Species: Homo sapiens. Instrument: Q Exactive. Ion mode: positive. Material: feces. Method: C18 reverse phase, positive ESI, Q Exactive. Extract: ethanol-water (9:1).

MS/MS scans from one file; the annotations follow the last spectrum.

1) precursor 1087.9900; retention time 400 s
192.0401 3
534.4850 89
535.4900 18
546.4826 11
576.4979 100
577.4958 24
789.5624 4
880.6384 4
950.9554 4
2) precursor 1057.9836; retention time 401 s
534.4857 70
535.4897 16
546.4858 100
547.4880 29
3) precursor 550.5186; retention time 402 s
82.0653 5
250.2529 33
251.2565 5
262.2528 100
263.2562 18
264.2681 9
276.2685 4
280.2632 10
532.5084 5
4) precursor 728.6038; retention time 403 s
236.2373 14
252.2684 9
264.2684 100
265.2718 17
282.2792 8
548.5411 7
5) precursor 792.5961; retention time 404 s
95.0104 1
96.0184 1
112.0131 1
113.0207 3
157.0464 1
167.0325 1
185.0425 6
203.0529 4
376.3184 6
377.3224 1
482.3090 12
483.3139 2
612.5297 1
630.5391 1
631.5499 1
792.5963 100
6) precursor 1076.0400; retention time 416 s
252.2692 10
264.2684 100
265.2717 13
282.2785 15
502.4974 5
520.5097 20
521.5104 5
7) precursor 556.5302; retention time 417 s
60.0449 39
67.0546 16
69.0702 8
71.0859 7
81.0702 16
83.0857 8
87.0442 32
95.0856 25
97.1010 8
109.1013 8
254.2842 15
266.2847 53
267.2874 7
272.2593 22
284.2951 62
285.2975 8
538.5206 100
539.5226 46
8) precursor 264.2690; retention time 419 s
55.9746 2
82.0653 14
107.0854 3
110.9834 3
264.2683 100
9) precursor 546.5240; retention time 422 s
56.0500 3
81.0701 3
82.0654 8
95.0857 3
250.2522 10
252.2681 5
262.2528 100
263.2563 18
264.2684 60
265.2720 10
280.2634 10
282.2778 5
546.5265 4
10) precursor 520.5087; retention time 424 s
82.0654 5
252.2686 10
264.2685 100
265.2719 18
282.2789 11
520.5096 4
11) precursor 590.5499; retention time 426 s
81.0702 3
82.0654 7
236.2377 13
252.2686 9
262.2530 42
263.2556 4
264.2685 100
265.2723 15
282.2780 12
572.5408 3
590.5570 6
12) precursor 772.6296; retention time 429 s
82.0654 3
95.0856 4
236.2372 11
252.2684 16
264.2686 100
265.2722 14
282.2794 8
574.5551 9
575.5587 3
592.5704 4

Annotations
1 (1087.9900): No annotation.
2 (1057.9836): Unknown.
3 (550.5186): Ion C35H68NO3+, likely [M+H]+ of C35H67NO3; structure open.
Peak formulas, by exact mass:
  532.5084 C35H66NO2+
  280.2632 C18H34NO+
  264.2681 C18H34N+
  262.2528 C18H32N+
  250.2529 C17H32N+
  82.0653 C5H8N+
4 (728.6038): [M+H]+ of HexCer 18:1;O2/18:0, C42H81NO8 (rule-based lipid annotation).
Peak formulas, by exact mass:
  548.5411 C36H70NO2+
  282.2792 C18H36NO+
  264.2684 C18H34N+
  252.2684 C17H34N+
  236.2373 C16H30N+
5 (792.5961): Ion C44H83NNaO9+, likely [M+Na]+ of C44H83NO9; structure open. Likely class: Sphingolipids. (p = 0.92).
Peak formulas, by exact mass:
  792.5963 C44H83NNaO9+ (precursor)
  631.5499 C37H75O7+
  612.5297 C38H71NNaO3+
  376.3184 C22H43NNaO2+
  203.0529 C6H12NaO6+
  185.0425 C6H10NaO5+
  167.0325 C6H8NaO4+
  157.0464 C5H10NaO4+
  113.0207 C3H6NaO3+
  95.0104 C3H4NaO2+
6 (1076.0400): Composition C68H135N2O6+; not identified further. Likely class: Sphingolipids. (p = 1.00).
Peak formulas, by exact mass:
  502.4974 C34H64NO+
  282.2785 C18H36NO+
  264.2684 C18H34N+
  252.2692 C17H34N+
7 (556.5302): Ion C34H70NO4+, likely [M+H]+ of C34H69NO4; structure open. Likely class: Sphingolipids.
Peak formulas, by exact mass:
  538.5206 C34H68NO3+
  284.2951 C18H38NO+
  272.2593 C16H34NO2+
  266.2847 C18H36N+
  254.2842 C17H36N+
  109.1013 C8H13+
  97.1010 C7H13+
  95.0856 C7H11+
  87.0442 C4H7O2+
  83.0857 C6H11+
  81.0702 C6H9+
  71.0859 C5H11+
  69.0702 C5H9+
  67.0546 C5H7+
  60.0449 C2H6NO+
8 (264.2690): Composition C18H34N+; not identified further. May be an in-source fragment. (p = 0.96).
Peak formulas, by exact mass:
  264.2683 C18H34N+ (precursor)
  107.0854 C8H11+
  82.0653 C5H8N+
9 (546.5240): Fragments are those of a ceramide. Mass fits Cer 36:2;O2, C36H69NO3, as [M+H-H2O]+. Sum composition; the individual chains are not resolved.
Peak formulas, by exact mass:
  546.5265 C36H68NO2+ (precursor)
  282.2778 C18H36NO+
  280.2634 C18H34NO+
  264.2684 C18H34N+
  262.2528 C18H32N+
  252.2681 C17H34N+
  250.2522 C17H32N+
  82.0654 C5H8N+
10 (520.5087): Composition C34H66NO2+; not identified further. Likely class: Sphingolipids.
Peak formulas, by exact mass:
  520.5096 C34H66NO2+ (precursor)
  282.2789 C18H36NO+
  264.2685 C18H34N+
  252.2686 C17H34N+
  82.0654 C5H8N+
11 (590.5499): [M+H]+ of Cer 38:3;O2, C38H71NO3 (rule-based lipid annotation). Only the total of carbons and double bonds is known.
Peak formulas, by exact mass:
  590.5570 C38H72NO3+ (precursor)
  282.2780 C18H36NO+
  264.2685 C18H34N+
  262.2530 C18H32N+
  252.2686 C17H34N+
  236.2377 C16H30N+
  82.0654 C5H8N+
12 (772.6296): Ion C44H86NO9+, likely [M+H]+ of C44H85NO9; structure open. (p = 0.98).
Peak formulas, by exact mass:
  574.5551 C38H72NO2+
  282.2794 C18H36NO+
  264.2686 C18H34N+
  252.2684 C17H34N+
  236.2372 C16H30N+
  95.0856 C7H11+
